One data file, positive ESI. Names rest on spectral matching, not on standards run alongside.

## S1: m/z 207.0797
113.0710 [100] <C5H9N2O+ (C2H6O2S lost)> | 150.0585 [97] <C5H12NO2S+ (C2H3NO lost)> | 111.0442 [84] <C6H7O2+ (CH8N2OS lost)> | 133.0320 [55] <C5H9O2S+ (C2H6N2O lost)> | 190.0614 [53] | 104.0528 [45] <C4H10NS+ (C3H5NO3 lost)> | 159.0764 [45] <C6H11N2O3+ (CH4S lost)> | 72.0810 [35] <C4H10N+ (C3H5NO3S lost)> | 84.0808 [33] <C5H10N+ (C2H5NO3S lost)> | 83.0492 [25] <C5H7O+ (C2H8N2O2S lost)> | 70.0654 [24] <C4H8N+ (C3H7NO3S lost)> | 162.0662 [23] | 146.0715 [21] | 86.0965 [21] <C5H12N+ (C2H3NO3S lost)> | 135.0919 [16] | 56.0500 [14] <C3H6N+ (C4H9NO3S lost)> | 95.0604 [13] <C5H7N2+ (C2H8O3S lost)> | 96.0444 [13] <C5H6NO+ (C2H9NO2S lost)> | 161.0743 [12] <C6H13N2OS+ (CH2O2 lost)> | 112.0476 [12] | 184.9700 [10] | 164.0454 [9] | 102.0550 [8] <C4H8NO2+ (C3H7NOS lost)> | 162.1027 [8] | 84.0444 [7] <C4H6NO+ (C3H9NO2S lost)> | 160.0793 [7] | 144.0658 [7] | 125.0599 [7]
Best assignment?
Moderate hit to Glycyl-dl-methionine, CSCCC(NC(=O)CN)C(=O)O; C7H14N2O3S as [M+H]+. The formula is firmer than the structure. RT = 23 s

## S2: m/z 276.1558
143.1182 [100] <C7H15N2O+ (C4H7NO4 lost)> | 86.0965 [59] <C5H12N+ (C6H10N2O5 lost)> | 171.1129 [15] <C8H15N2O2+ (C3H7NO3 lost)> | 84.0809 [9] <C5H10N+ (C6H12N2O5 lost)> | 144.1215 [8] | 72.0810 [5] <C4H10N+> | 258.1451 [5] <C11H20N3O4+ (H2O lost)> | 70.0654 [5] <C4H8N+> | 129.1025 [5] <C6H13N2O+ (C5H9NO4 lost)> | 106.0499 [5] <C3H8NO3+ (C8H14N2O2 lost)> | 87.0999 [4] | 159.0764 [4] | 173.0555 [4] | 84.0445 [3] | 131.0818 [3] | 201.1237 [3] | 74.0603 [3] | 60.0448 [3] | 85.0285 [2] | 110.0714 [2] | 156.0769 [2] | 175.1079 [2] | 113.0711 [2] | 86.0601 [2] | 130.0500 [2]
What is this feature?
Likely formula C11H21N3O5 ([M+H]+, ion C11H22N3O5+). RT = 26 s.
Possible structures for C11H21N3O5 [M+H]+ (probability): 0.15 Gly-Leu-Ser, CC(C)CC(NC(=O)CN)C(=O)NC(CO)C(=O)O | 0.85 something else

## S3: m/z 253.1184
182.0815 [100] <C9H12NO3+ (C3H5NO lost)> | 195.1133 [93] <C10H15N2O2+ (C2H2O2 lost)> | 120.0810 [65] <C8H10N+ (C4H7NO4 lost)> | 136.0761 [63] <C8H10NO+ (C4H7NO3 lost)> | 165.0548 [47] <C9H9O3+ (C3H8N2O lost)> | 84.0809 [31] <C5H10N+ (C7H7NO4 lost)> | 150.1027 [19] | 253.1181 [18] <C12H17N2O4+ precursor> | 110.0714 [18] | 70.0654 [13] <C4H8N+ (C8H9NO4 lost)> | 207.1132 [13] <C11H15N2O2+ (CH2O2 lost)> | 183.0849 [13] | 137.0462 [13] | 237.1348 [13] | 194.1291 [12] | 114.0665 [11] | 72.0811 [9] <C4H10N+ (C8H7NO4 lost)> | 167.1180 [8] <C9H15N2O+ (C3H2O3 lost)> | 86.0965 [8] <C5H12N+ (C7H5NO4 lost)> | 166.0582 [7] | 60.0812 [7] <C3H10N+ (C9H7NO4 lost)> | 137.0794 [6] | 153.0547 [6] <C8H9O3+ (C4H8N2O lost)> | 130.0866 [6] <C6H12NO2+ (C6H5NO2 lost)> | 141.0550 [5] <C7H9O3+ (C5H8N2O lost)> | 152.1182 [5] | 98.0713 [5] | 149.0598 [5] <C9H9O2+ (C3H8N2O2 lost)>
Identity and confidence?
Likely formula C12H16N2O4 ([M+H]+, ion C12H17N2O4+). RT = 28 s.
Possible structures for C12H16N2O4 [M+H]+ (probability): 0.47 CC(N)C(=O)NC(Cc1ccc(O)cc1)C(=O)O | 0.14 CNCC(=O)NC(Cc1ccc(O)cc1)C(=O)O | 0.39 something else

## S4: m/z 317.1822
86.0965 [100] <C5H12N+> | 72.0811 [24] <C4H10N+> | 147.0767 [19] <C5H11N2O3+ (C8H14N2O2 lost)> | 185.1652 [15] <C10H21N2O+ (C3H4N2O4 lost)> | 90.0550 [10] <C3H8NO2+> | 171.1129 [10] <C8H15N2O2+ (C5H10N2O3 lost)> | 143.1181 [10] <C7H15N2O+ (C6H10N2O4 lost)> | 204.0982 [8] <C7H14N3O4+ (C6H11NO lost)> | 84.0809 [7] <C5H10N+> | 205.0824 [7] <C7H13N2O5+ (C6H12N2 lost)> | 173.0923 [6] <C7H13N2O3+ (C6H12N2O2 lost)> | 115.0504 [6] <C4H7N2O2+> | 118.0865 [6] <C5H12NO2+ (C8H13N3O3 lost)> | 70.0654 [6] <C4H8N+> | 213.1599 [5] <C11H21N2O2+ (C2H4N2O3 lost)> | 121.0650 [5] <C8H9O+ (C5H16N4O4 lost)> | 155.0816 [5] <C7H11N2O2+ (C6H14N2O3 lost)> | 130.0502 [5] <C5H8NO3+ (C8H17N3O2 lost)> | 201.1242 [5] <C9H17N2O3+ (C4H8N2O2 lost)> | 102.0550 [5] <C4H8NO2+> | 87.0998 [4] | 229.1185 [4] <C10H17N2O4+ (C3H8N2O lost)> | 171.1492 [4] | 157.1336 [4] | 84.0445 [4] | 228.1341 [3] | 201.0876 [3] | 110.0715 [3]
Best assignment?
Likely formula C13H24N4O5 ([M+H]+, ion C13H25N4O5+). RT = 28 s

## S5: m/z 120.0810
120.0810 [100] <C8H10N+ precursor> | 103.0543 [22] <C8H7+ (NH3 lost)> | 93.0699 [8] <C7H9+ (HCN lost)> | 91.0542 [2] <C7H7+ (CH3N lost)> | 104.0577 [2] | 95.0491 [1] | 118.0654 [1]
What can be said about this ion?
Ion formula C8H10N+; adduct and structure open. May be an in-source fragment. RT = 30 s

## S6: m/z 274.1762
86.0965 [100] <C5H12N+ (C7H12N2O4 lost)> | 157.1337 [88] <C8H17N2O+ (C4H7NO3 lost)> | 84.0809 [50] <C5H10N+ (C7H14N2O4 lost)> | 259.1443 [28] | 185.1287 [26] <C9H17N2O2+ (C3H7NO2 lost)> | 70.0654 [25] <C4H8N+> | 129.1026 [17] <C6H13N2O+ (C6H11NO3 lost)> | 144.1020 [10] <C7H14NO2+ (C5H10N2O2 lost)> | 203.1397 [10] <C9H19N2O3+ (C3H5NO lost)> | 120.0812 [10] <C8H10N+ (C4H14N2O4 lost)> | 130.0866 [9] <C6H12NO2+ (C6H12N2O2 lost)> | 116.0709 [8] <C5H10NO2+ (C7H14N2O2 lost)> | 158.1372 [8] | 84.0445 [7] <C4H6NO+ (C8H18N2O3 lost)> | 161.1283 [7] <C7H17N2O2+ (C5H7NO2 lost)> | 72.0811 [6] <C4H10N+> | 112.0757 [6] <C6H10NO+ (C6H14N2O3 lost)> | 118.0867 [6] <C5H12NO2+ (C7H12N2O2 lost)> | 151.0387 [5] | 231.1489 [5] | 239.9016 [5] | 110.0713 [5] <C5H8N3+ (C7H16O4 lost)> | 264.8448 [4] | 85.0285 [4] <C4H5O2+ (C8H19N3O2 lost)> | 82.9853 [4]
What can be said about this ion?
Likely formula C12H23N3O4 ([M+H]+, ion C12H24N3O4+). Likely class: Polypeptides. RT = 37 s.
Possible structures for C12H23N3O4 [M+H]+ (probability): 0.15 Ile-Ala-Ala, CCC(C)C(N)C(=O)NC(C)C(=O)NC(C)C(=O)O | 0.11 Leu-Ala-Ala, CC(C)CC(N)C(=O)NC(C)C(=O)NC(C)C(=O)O | 0.74 something else

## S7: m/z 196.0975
136.0761 [100] <C8H10NO+ (C2H4O2 lost)> | 89.0420 [76] | 137.0600 [51] <C8H9O2+ (C2H5NO lost)> | 134.0966 [33] <C9H12N+ (CH2O3 lost)> | 179.0703 [28] <C10H11O3+ (NH3 lost)> | 89.0598 [22] <C4H9O2+ (C6H5NO lost)> | 84.0809 [21] <C5H10N+ (C5H4O3 lost)> | 172.9776 [19] | 119.0494 [19] <C8H7O+ (C2H7NO2 lost)> | 172.9527 [17] | 147.0443 [15] <C9H7O2+ (CH7NO lost)> | 149.9616 [15] | 161.1074 [15] | 72.0810 [14] <C4H10N+ (C6H4O3 lost)> | 73.0287 [13] <C3H5O2+ (C7H9NO lost)> | 126.9722 [13] | 196.0973 [13] <C10H14NO3+ precursor> | 131.9512 [11] | 137.0791 [9] | 119.9510 [9] | 129.1026 [8] | 61.0111 [8] | 107.0492 [7] <C7H7O+ (C3H7NO2 lost)> | 174.9851 [7] | 138.0630 [6] | 154.9415 [6] | 181.0969 [6] | 70.0656 [6] <C4H8N+ (C6H6O3 lost)>
What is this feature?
Ion formula C10H14NO3+; adduct and structure open. RT = 38 s.
Possible structures for C10H13NO3 [M+H]+ (probability): 0.22 Tyrosine methyl ester, COC(=O)C(N)Cc1ccc(O)cc1 | 0.78 something else

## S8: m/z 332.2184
86.0965 [100] <C5H12N+> | 185.1652 [42] <C10H21N2O+ (C5H9NO4 lost)> | 72.0811 [37] <C4H10N+> | 202.0706 [25] <C8H12NO5+ (C7H18N2 lost)> | 215.1392 [19] <C10H19N2O3+ (C5H11NO2 lost)> | 84.0809 [15] <C5H10N+> | 201.0879 [14] <C8H13N2O4+ (C7H17NO lost)> | 213.1602 [13] <C11H21N2O2+ (C4H9NO3 lost)> | 243.1343 [13] <C11H19N2O4+ (C4H11NO lost)> | 102.0550 [11] <C4H8NO2+> | 159.0918 [8] <C10H11N2+ (C5H19NO5 lost)> | 70.0655 [6] <C4H8N+> | 129.1026 [6] <C6H13N2O+> | 121.0651 [5] <C8H9O+> | 130.0502 [4] <C5H8NO3+> | 170.0603 [4] <C11H8NO+ (C4H22N2O4 lost)> | 84.0445 [4] <C4H6NO+> | 186.1689 [4] | 91.8881 [4] | 90.0549 [4] | 132.1022 [4] | 116.0709 [3] | 229.1184 [3] | 173.1286 [3] | 316.1287 [3] | 112.0872 [3] | 87.0997 [3] | 143.1184 [3]
Which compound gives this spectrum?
Likely formula C15H29N3O5 ([M+H]+, ion C15H30N3O5+). RT = 39 s

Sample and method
Sample origin: Mus musculus
Acquired on: Q Exactive
Sample metadata: material: feces; treatment: mono-colonized with Klebsiella sp
Dataset: Mono-Colonized GF Reporter Mice
Tags: Germ-free, Mouse
